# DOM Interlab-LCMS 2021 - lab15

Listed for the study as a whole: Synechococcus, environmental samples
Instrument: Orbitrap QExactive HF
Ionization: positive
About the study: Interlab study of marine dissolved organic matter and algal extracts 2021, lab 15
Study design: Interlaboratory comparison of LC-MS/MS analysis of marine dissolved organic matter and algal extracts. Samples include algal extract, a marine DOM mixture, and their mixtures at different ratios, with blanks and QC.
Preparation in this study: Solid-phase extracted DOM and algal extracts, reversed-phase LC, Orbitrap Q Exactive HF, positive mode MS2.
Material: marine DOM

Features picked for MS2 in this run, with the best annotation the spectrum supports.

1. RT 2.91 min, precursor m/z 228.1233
88.040 | 95 C3H6NO2+ (loss of C8H12O2); 114.092 | 419 C6H12NO+ (loss of C5H6O3); 122.097 | 220 C8H12N+ (loss of C3H6O4); 126.055 | 73 C6H8NO2+ (loss of C5H10O2); 150.091 | 71 C9H12NO+ (loss of C2H6O3); 168.102 | 583 C9H14NO2+ (loss of C2H4O2); 182.118 | 52 C10H16NO2+ (loss of CH2O2); 210.113 | 65 C11H16NO3+ (loss of H2O); 219.934 | 47; 228.123 | 999 C11H18NO4+ precursor
Annotation?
Likely formula C11H17NO4 ([M+H]+, ion C11H18NO4+). (p = 0.84)

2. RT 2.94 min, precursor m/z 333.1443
255.113 | 37 C15H15N2O2+ (loss of C2H6O3); 257.128 | 20; 273.124 | 28 C15H17N2O3+ (loss of C2H4O2); 283.108 | 28 C16H15N2O3+ (loss of CH6O2); 287.091 | 28; 287.104 | 25 C15H15N2O4+ (loss of C2H6O); 287.140 | 50 C16H19N2O3+ (loss of CH2O2); 301.119 | 107 C16H17N2O4+ (loss of CH4O); 315.134 | 254 C17H19N2O4+ (loss of H2O); 333.145 | 999 C17H21N2O5+ precursor
What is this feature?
The ion is C17H21N2O5+. (p = 1.00)

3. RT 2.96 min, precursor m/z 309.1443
209.136 | 21; 247.144 | 19 C14H19N2O2+ (loss of CH2O3); 249.123 | 21 C13H17N2O3+ (loss of C2H4O2); 263.104 | 24 C13H15N2O4+ (loss of C2H6O); 263.140 | 22 C14H19N2O3+ (loss of CH2O2); 273.124 | 19 C15H17N2O3+ (loss of 2 H2O); 277.118 | 22 C14H17N2O4+ (loss of CH4O); 291.095 | 35; 291.134 | 121 C15H19N2O4+ (loss of H2O); 309.145 | 999 C15H21N2O5+ precursor
What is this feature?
Likely formula C15H20N2O5 ([M+H]+, ion C15H21N2O5+). (p = 0.71)

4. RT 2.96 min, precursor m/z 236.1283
176.071 | 26 C10H10NO2+ (loss of C3H8O); 176.107 | 17 C11H14NO+ (loss of C2H4O2); 190.086 | 29 C11H12NO2+ (loss of C2H6O); 190.123 | 21 C12H16NO+ (loss of CH2O2); 192.102 | 18 C11H14NO2+ (loss of C2H4O); 194.081 | 18 C10H12NO3+ (loss of C3H6); 208.097 | 26 C11H14NO3+ (loss of C2H4); 218.081 | 27; 218.118 | 63 C13H16NO2+ (loss of H2O); 236.128 | 999 C13H18NO3+ precursor
What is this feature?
The ion is C13H18NO3+. (p = 1.00)

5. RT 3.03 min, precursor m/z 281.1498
124.076 | 77 C7H10NO+ (loss of C7H11NO3); 193.134 | 55 C11H17N2O+ (loss of C3H4O3); 202.074 | 30 C11H10N2O2+•; 207.112 | 31; 235.144 | 30 C13H19N2O2+ (loss of CH2O2); 237.123 | 51 C12H17N2O3+ (loss of C2H4O); 245.129 | 35 C14H17N2O2+ (loss of 2 H2O); 263.103 | 36; 263.139 | 128 C14H19N2O3+ (loss of H2O); 281.149 | 999 C14H21N2O4+ precursor
Best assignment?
The ion is C14H21N2O4+. (p = 0.97)

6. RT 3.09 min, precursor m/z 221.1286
146.084 | 12; 161.060 | 10 C10H9O2+ (loss of C2H8N2); 175.076 | 15 C11H11O2+ (loss of CH6N2); 175.123 | 83 C11H15N2+ (loss of CH2O2); 193.134 | 11 C11H17N2O+ (loss of CO); 203.070 | 13; 203.082 | 13; 203.118 | 246 C12H15N2O+ (loss of H2O); 221.128 | 999 C12H17N2O2+ precursor
What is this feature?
The ion is C12H17N2O2+. (p = 1.00)

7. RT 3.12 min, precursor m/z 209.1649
69.071 | 53 C5H9+ (loss of C7H12N2O); 96.081 | 372 C6H10N+ (loss of C6H11NO); 113.108 | 241 C6H13N2+ (loss of C6H8O); 149.096 | 32 C10H13O+ (loss of C2H8N2); 167.081 | 57; 191.118 | 16; 195.076 | 20; 209.165 | 999 C12H21N2O+ precursor
Identity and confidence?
The ion is C12H21N2O+. (p = 0.99)

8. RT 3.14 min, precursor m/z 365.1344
220.206 | 57; 303.339 | 80; 305.114 | 48 C15H17N2O5+ (loss of C2H4O2); 319.131 | 87 C16H19N2O5+ (loss of CH2O2); 333.108 | 40 C16H17N2O6+ (loss of CH4O); 337.141 | 37 C16H21N2O6+ (loss of CO); 347.090 | 36; 347.125 | 192 C17H19N2O6+ (loss of H2O); 347.161 | 66; 365.134 | 999 C17H21N2O7+ precursor
What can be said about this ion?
The ion is C17H21N2O7+. (p = 0.92)

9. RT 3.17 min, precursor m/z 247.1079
159.081 | 19 C11H11O+ (loss of C2H4N2O2); 173.096 | 23 C12H13O+ (loss of CH2N2O2); 187.075 | 18 C12H11O2+ (loss of CH4N2O); 201.091 | 45; 201.102 | 26 C12H13N2O+ (loss of CH2O2); 219.102 | 18; 219.113 | 21 C12H15N2O2+ (loss of CO); 229.097 | 272 C13H13N2O2+ (loss of H2O); 229.133 | 16; 247.108 | 999 C13H15N2O3+ precursor
Annotation?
The ion is C13H15N2O3+. (p = 1.00)

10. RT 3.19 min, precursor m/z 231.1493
157.101 | 22 C12H13+ (loss of C2H6N2O); 185.096 | 32 C13H13O+ (loss of CH6N2); 186.128 | 31 C13H16N+ (loss of CH3NO); 188.143 | 65 C13H18N+ (loss of HNCO); 202.123 | 23 C13H16NO+ (loss of CH3N); 203.070 | 24; 203.107 | 20; 213.091 | 21; 214.123 | 110 C14H16NO+ (loss of NH3); 231.149 | 999 C14H19N2O+ precursor
Annotation?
Best ion formula, uncertain: C14H19N2O+. (p = 0.84)

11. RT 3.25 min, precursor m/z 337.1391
220.061 | 25 C11H10NO4+ (loss of C5H11NO2); 263.104 | 26 C13H15N2O4+ (loss of C3H6O2); 277.119 | 32 C14H17N2O4+ (loss of C2H4O2); 291.099 | 24 C14H15N2O5+ (loss of C2H6O); 291.136 | 54 C15H19N2O4+ (loss of CH2O2); 293.149 | 32 C15H21N2O4+ (loss of CO2); 303.333 | 26; 319.093 | 36; 319.129 | 135 C16H19N2O5+ (loss of H2O); 337.140 | 999 C16H21N2O6+ precursor
What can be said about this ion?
Best ion formula, uncertain: C16H21N2O6+. (p = 0.85)

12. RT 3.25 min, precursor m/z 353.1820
167.082 | 34 C8H11N2O2+ (loss of C8H14N2O3); 184.108 | 70 C8H14N3O2+ (loss of C8H11NO3); 212.103 | 75 C9H14N3O3+ (loss of C7H11NO2); 240.098 | 15 C10H14N3O4+ (loss of C6H11NO); 290.150 | 19 C15H20N3O3+ (loss of CH5NO2); 307.177 | 106 C15H23N4O3+ (loss of CH2O2); 308.161 | 27 C15H22N3O4+ (loss of CH3NO); 325.187 | 315 C15H25N4O4+ (loss of CO); 335.172 | 56 C16H23N4O4+ (loss of H2O); 353.183 | 999 C16H25N4O5+ precursor
What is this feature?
The ion is C16H25N4O5+. (p = 1.00)

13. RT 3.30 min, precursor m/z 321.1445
220.126 | 18; 243.114 | 21 C14H15N2O2+ (loss of C2H6O3); 261.123 | 21; 275.103 | 32 C14H15N2O4+ (loss of C2H6O); 275.140 | 27 C15H19N2O3+ (loss of CH2O2); 289.118 | 21 C15H17N2O4+ (loss of CH4O); 293.150 | 15 C15H21N2O4+ (loss of CO); 303.100 | 46; 303.135 | 119 C16H19N2O4+ (loss of H2O); 321.145 | 999 C16H21N2O5+ precursor
What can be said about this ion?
The ion is C16H21N2O5+. (p = 0.96)

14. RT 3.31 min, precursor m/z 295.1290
231.113 | 71 C13H15N2O2+ (loss of CH2O2 + H2O); 233.129 | 23 C13H17N2O2+ (loss of CH2O3); 235.107 | 35; 249.123 | 57; 259.108 | 24 C14H15N2O3+ (loss of 2 H2O); 263.103 | 31 C13H15N2O4+ (loss of CH4O); 267.101 | 24; 277.083 | 30; 277.118 | 200 C14H17N2O4+ (loss of H2O); 295.129 | 999 C14H19N2O5+ precursor
Which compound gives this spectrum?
The ion is C14H19N2O5+. (p = 1.00)

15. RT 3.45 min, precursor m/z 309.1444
147.092 | 29 C9H11N2+ (loss of C6H10O5); 247.144 | 21; 259.107 | 21; 263.104 | 25 C13H15N2O4+ (loss of C2H6O); 263.139 | 26; 273.123 | 22 C15H17N2O3+ (loss of 2 H2O); 277.118 | 21 C14H17N2O4+ (loss of CH4O); 291.099 | 45; 291.134 | 135 C15H19N2O4+ (loss of H2O); 309.145 | 999 C15H21N2O5+ precursor
What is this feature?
The ion is C15H21N2O5+. (p = 1.00)

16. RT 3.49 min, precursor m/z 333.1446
213.091 | 19 C14H13O2+ (loss of C3H8N2O3); 273.124 | 31 C15H17N2O3+ (loss of C2H4O2); 287.104 | 24 C15H15N2O4+ (loss of C2H6O); 301.119 | 380 C16H17N2O4+ (loss of CH4O); 303.333 | 21; 305.114 | 24 C15H17N2O5+ (loss of C2H4); 315.101 | 43; 315.136 | 72 C17H19N2O4+ (loss of H2O); 315.156 | 21; 333.146 | 999 C17H21N2O5+ precursor
Annotation?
The ion is C17H21N2O5+. (p = 1.00)

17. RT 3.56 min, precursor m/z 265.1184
205.086 | 21 C12H13O3+ (loss of CH4N2O); 219.101 | 27; 219.113 | 31 C12H15N2O2+ (loss of CH2O2); 221.128 | 111 C12H17N2O2+ (loss of CO2); 230.015 | 25; 237.090 | 20; 237.123 | 23; 247.108 | 124 C13H15N2O3+ (loss of H2O); 247.144 | 92; 265.118 | 999 C13H17N2O4+ precursor
What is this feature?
The ion is C13H17N2O4+. (p = 0.99)

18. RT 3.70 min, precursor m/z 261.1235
187.076 | 31 C12H11O2+ (loss of C2H6N2O); 201.091 | 34; 201.102 | 28 C12H13N2O+ (loss of C2H4O2); 215.070 | 39; 215.106 | 43; 215.118 | 32; 229.097 | 231 C13H13N2O2+ (loss of CH4O); 243.065 | 28; 243.113 | 146 C14H15N2O2+ (loss of H2O); 261.123 | 999 C14H17N2O3+ precursor
What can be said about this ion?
The ion is C14H17N2O3+. (p = 0.99)

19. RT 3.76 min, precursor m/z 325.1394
218.259 | 28; 275.103 | 46 C14H15N2O4+ (loss of CH6O2); 279.099 | 25 C13H15N2O5+ (loss of C2H6O); 279.134 | 60 C14H19N2O4+ (loss of CH2O2); 289.119 | 57 C15H17N2O4+ (loss of 2 H2O); 293.113 | 57; 297.112 | 26; 303.338 | 46; 307.129 | 191 C15H19N2O5+ (loss of H2O); 325.140 | 999 C15H21N2O6+ precursor
Annotation?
Likely formula C15H20N2O6 ([M+H]+, ion C15H21N2O6+). (p = 0.71)

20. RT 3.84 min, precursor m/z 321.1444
231.114 | 15 C13H15N2O2+ (loss of C3H6O3); 243.113 | 16 C14H15N2O2+ (loss of C2H6O3); 247.109 | 17 C13H15N2O3+ (loss of C3H6O2); 261.124 | 19 C14H17N2O3+ (loss of C2H4O2); 275.104 | 41 C14H15N2O4+ (loss of C2H6O); 275.139 | 37 C15H19N2O3+ (loss of CH2O2); 289.118 | 43; 303.101 | 40; 303.134 | 108 C16H19N2O4+ (loss of H2O); 321.145 | 999 C16H21N2O5+ precursor
What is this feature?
The ion is C16H21N2O5+. (p = 1.00)

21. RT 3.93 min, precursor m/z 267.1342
124.076 | 26 C7H10NO+ (loss of C6H9NO3); 194.118 | 32 C11H16NO2+ (loss of C2H3NO2); 207.111 | 19; 217.097 | 51 C12H13N2O2+ (loss of CH6O2); 235.108 | 158 C12H15N2O3+ (loss of CH4O); 239.106 | 31; 239.139 | 24 C12H19N2O3+ (loss of CO); 249.087 | 30; 249.123 | 73; 267.134 | 999 C13H19N2O4+ precursor
What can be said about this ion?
The ion is C13H19N2O4+. (p = 0.99)

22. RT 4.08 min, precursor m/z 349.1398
232.098 | 21 C13H14NO3+ (loss of C4H7NO3); 271.108 | 24 C15H15N2O3+ (loss of C2H6O3); 287.140 | 43 C16H19N2O3+ (loss of CH2O3); 289.119 | 49 C15H17N2O4+ (loss of C2H4O2); 303.136 | 50; 305.151 | 38 C16H21N2O4+ (loss of CO2); 317.113 | 49; 331.129 | 139 C17H19N2O5+ (loss of H2O); 331.165 | 50; 349.140 | 999 C17H21N2O6+ precursor
Which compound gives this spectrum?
The ion is C17H21N2O6+. (p = 0.98)

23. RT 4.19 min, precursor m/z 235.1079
130.065 | 49 C9H8N+ (loss of C3H7NO3); 158.060 | 131 C10H8NO+ (loss of C2H7NO2); 175.087 | 586 C10H11N2O+ (loss of C2H4O2); 189.055 | 45 C11H9O3+ (loss of CH6N2); 189.091 | 83; 217.086 | 48; 217.098 | 197 C12H13N2O2+ (loss of H2O); 217.133 | 67; 218.081 | 65 C12H12NO3+ (loss of NH3); 235.107 | 999 C12H15N2O3+ precursor
Annotation?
Likely formula C12H14N2O3 ([M+H]+, ion C12H15N2O3+). (p = 0.82)

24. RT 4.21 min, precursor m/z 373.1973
244.106 | 20; 285.145 | 274 C13H21N2O5+ (loss of C4H8O2); 298.153 | 12; 299.160 | 26 C14H23N2O5+ (loss of C3H6O2); 345.127 | 14; 355.129 | 12; 358.174 | 115 C16H26N2O7+•; 373.197 | 999 C17H29N2O7+ precursor
What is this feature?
Likely formula C17H28N2O7 ([M+H]+, ion C17H29N2O7+). Likely class: Carboxylic acids and derivatives. (p = 0.94)

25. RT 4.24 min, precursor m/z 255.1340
70.066 | 36 C4H8N+ (loss of C8H11NO4); 98.061 | 322 C5H8NO+ (loss of C7H11NO3); 130.087 | 85 C6H12NO2+ (loss of C6H7NO2); 195.113 | 148 C10H15N2O2+ (loss of C2H4O2); 209.096 | 47; 227.071 | 36; 227.107 | 47; 237.091 | 23; 237.123 | 26; 255.135 | 999 C12H19N2O4+ precursor
What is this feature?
Likely formula C12H18N2O4 ([M+H]+, ion C12H19N2O4+). Likely class: Carboxylic acids and derivatives. (p = 0.90).
Possible structures for C12H18N2O4 [M+H]+ (probability): 0.10 COC(=O)C1CCCN1C(=O)C1CCCC(=O)N1; 0.90 something else

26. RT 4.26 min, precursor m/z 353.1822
167.082 | 41 C8H11N2O2+ (loss of C8H14N2O3); 184.108 | 50 C8H14N3O2+ (loss of C8H11NO3); 212.103 | 67 C9H14N3O3+ (loss of C7H11NO2); 307.177 | 63 C15H23N4O3+ (loss of CH2O2); 308.161 | 31 C15H22N3O4+ (loss of CH3NO); 321.108 | 15; 325.187 | 274 C15H25N4O4+ (loss of CO); 335.125 | 30; 335.173 | 61 C16H23N4O4+ (loss of H2O); 353.183 | 999 C16H25N4O5+ precursor
Annotation?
The ion is C16H25N4O5+. (p = 1.00)

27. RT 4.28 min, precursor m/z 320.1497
202.123 | 32 C13H16NO+ (loss of C4H6O4); 230.154 | 341 C15H20NO+ (loss of C2H2O4); 240.138 | 20 C16H18NO+ (loss of CH4O4); 246.149 | 41 C15H20NO2+ (loss of C2H2O3); 256.133 | 20; 258.149 | 170 C16H20NO2+ (loss of CH2O3); 274.105 | 19; 276.159 | 69; 302.136 | 34; 320.149 | 999 C17H22NO5+ precursor
What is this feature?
Likely formula C17H21NO5 ([M+H]+, ion C17H22NO5+). (p = 0.86)

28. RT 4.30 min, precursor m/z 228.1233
95.086 | 45 C7H11+ (loss of C4H7NO4); 122.097 | 642 C8H12N+ (loss of C3H6O4); 123.081 | 34 C8H11O+ (loss of C3H7NO3); 150.091 | 61 C9H12NO+ (loss of C2H6O3); 154.086 | 66 C8H12NO2+ (loss of C3H6O2); 156.081 | 59 C11H10N+ (loss of H8O4); 168.102 | 67 C9H14NO2+ (loss of C2H4O2); 182.118 | 771 C10H16NO2+ (loss of CH2O2); 196.097 | 56 C10H14NO3+ (loss of CH4O); 228.123 | 999 C11H18NO4+ precursor
Best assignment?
Likely formula C11H17NO4 ([M+H]+, ion C11H18NO4+). Likely class: Carboxylic acids and derivatives. (p = 0.90).
Possible structures for C11H17NO4 [M+H]+ (probability): 0.15 C=C(C)C1CNC(C(=O)O)C1CC(=O)OC (in silico); 0.85 something else

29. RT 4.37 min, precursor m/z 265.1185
205.097 | 21 C11H13N2O2+ (loss of C2H4O2); 219.113 | 27 C12H15N2O2+ (loss of CH2O2); 229.097 | 197 C13H13N2O2+ (loss of 2 H2O); 233.092 | 28 C12H13N2O3+ (loss of CH4O); 233.128 | 16; 247.108 | 382 C13H15N2O3+ (loss of H2O); 247.144 | 45; 265.118 | 999 C13H17N2O4+ precursor
What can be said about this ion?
The ion is C13H17N2O4+. (p = 1.00)

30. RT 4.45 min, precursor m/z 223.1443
149.096 | 25 C10H13O+ (loss of C2H6N2O); 153.102 | 40 C8H13N2O+ (loss of C4H6O); 163.076 | 18 C10H11O2+ (loss of C2H8N2); 163.087 | 17 C9H11N2O+ (loss of C3H8O); 177.091 | 21 C11H13O2+ (loss of CH6N2); 195.081 | 20; 195.116 | 18; 205.097 | 26; 205.133 | 37 C12H17N2O+ (loss of H2O); 223.144 | 999 C12H19N2O2+ precursor
Annotation?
The ion is C12H19N2O2+. (p = 0.95)

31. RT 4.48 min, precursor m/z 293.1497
231.149 | 100 C14H19N2O+ (loss of CH2O3); 233.093 | 20 C12H13N2O3+ (loss of C3H8O); 247.109 | 21 C13H15N2O3+ (loss of C2H6O); 247.144 | 21 C14H19N2O2+ (loss of CH2O2); 248.128 | 15 C14H18NO3+ (loss of CH3NO); 249.160 | 46 C14H21N2O2+ (loss of CO2); 261.123 | 25; 275.103 | 33; 275.139 | 132 C15H19N2O3+ (loss of H2O); 293.149 | 999 C15H21N2O4+ precursor
Annotation?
The ion is C15H21N2O4+. (p = 0.99)

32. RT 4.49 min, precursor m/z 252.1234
192.102 | 49 C11H14NO2+ (loss of C2H4O2); 206.118 | 53 C12H16NO2+ (loss of CH2O2); 220.097 | 78 C12H14NO3+ (loss of CH4O); 229.002 | 86; 234.096 | 58; 234.112 | 135 C13H16NO3+ (loss of H2O); 234.132 | 57; 234.149 | 52; 247.012 | 86; 252.123 | 999 C13H18NO4+ precursor
Identity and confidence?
Likely formula C13H17NO4 ([M+H]+, ion C13H18NO4+). (p = 0.94)

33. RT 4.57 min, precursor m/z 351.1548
273.123 | 25; 291.099 | 27 C14H15N2O5+ (loss of C3H8O); 291.134 | 31 C15H19N2O4+ (loss of C2H4O2); 301.118 | 61 C16H17N2O4+ (loss of CH6O2); 305.118 | 29; 305.151 | 35 C16H21N2O4+ (loss of CH2O2); 319.129 | 177 C16H19N2O5+ (loss of CH4O); 333.112 | 53; 333.145 | 135 C17H21N2O5+ (loss of H2O); 351.156 | 999 C17H23N2O6+ precursor
Best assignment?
Best ion formula, uncertain: C17H23N2O6+. (p = 0.75)

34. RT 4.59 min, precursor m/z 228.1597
119.086 | 41 C9H11+ (loss of C3H11NO3); 133.101 | 52 C10H13+ (loss of C2H9NO3); 136.112 | 93 C9H14N+ (loss of C3H8O3); 138.128 | 44 C9H16N+ (loss of C3H6O3); 154.123 | 89 C9H16NO+ (loss of C3H6O2); 156.102 | 33 C8H14NO2+ (loss of C4H8O); 200.106 | 33; 210.149 | 126 C12H20NO2+ (loss of H2O); 210.185 | 55; 228.160 | 999 C12H22NO3+ precursor
Which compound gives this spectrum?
Likely formula C12H21NO3 ([M+H]+, ion C12H22NO3+). (p = 0.87)

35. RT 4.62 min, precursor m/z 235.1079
130.065 | 68 C9H8N+ (loss of C3H7NO3); 157.076 | 53 C10H9N2+ (loss of C2H6O3); 158.060 | 172 C10H8NO+ (loss of C2H7NO2); 161.096 | 54 C11H13O+ (loss of CH2N2O2); 175.087 | 765 C10H11N2O+ (loss of C2H4O2); 189.091 | 103; 217.097 | 122 C12H13N2O2+ (loss of H2O); 217.133 | 116; 218.081 | 79 C12H12NO3+ (loss of NH3); 235.108 | 999 C12H15N2O3+ precursor
Best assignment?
The ion is C12H15N2O3+. (p = 1.00)

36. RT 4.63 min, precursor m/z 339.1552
231.113 | 29 C13H15N2O2+ (loss of C3H8O4); 247.108 | 38 C13H15N2O3+ (loss of C3H8O3); 261.124 | 29 C14H17N2O3+ (loss of C2H6O3); 275.103 | 56 C14H15N2O4+ (loss of C2H8O2); 289.118 | 49 C15H17N2O4+ (loss of CH6O2); 293.116 | 30; 307.129 | 253 C15H19N2O5+ (loss of CH4O); 321.109 | 35; 321.143 | 127; 339.155 | 999 C16H23N2O6+ precursor
Identity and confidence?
The ion is C16H23N2O6+. (p = 0.99)

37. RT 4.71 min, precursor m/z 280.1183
202.086 | 67 C12H12NO2+ (loss of C2H6O3); 220.070 | 35; 220.097 | 65 C12H14NO3+ (loss of C2H4O2); 230.081 | 44 C13H12NO3+ (loss of CH6O2); 234.112 | 85 C13H16NO3+ (loss of CH2O2); 234.149 | 29; 248.092 | 173 C13H14NO4+ (loss of CH4O); 262.107 | 476 C14H16NO4+ (loss of H2O); 262.141 | 58; 280.118 | 999 C14H18NO5+ precursor
What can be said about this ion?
The ion is C14H18NO5+. (p = 1.00)

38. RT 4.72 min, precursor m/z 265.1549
219.149 | 71 C13H19N2O+ (loss of CH2O2); 247.108 | 67; 247.144 | 411 C14H19N2O2+ (loss of H2O); 265.155 | 999 C14H21N2O3+ precursor
Annotation?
The ion is C14H21N2O3+. (p = 1.00).
Possible structures for C14H20N2O3 [M+H]+ (probability): 0.05 CC(C)C(NC(=O)CNCc1ccccc1)C(=O)O; 0.04 Phenylalanylvaline, CC(C)C(NC(=O)C(N)Cc1ccccc1)C(=O)O; 0.04 Valylphenylalanine, CC(C)C(N)C(=O)NC(Cc1ccccc1)C(=O)O; 0.87 something else
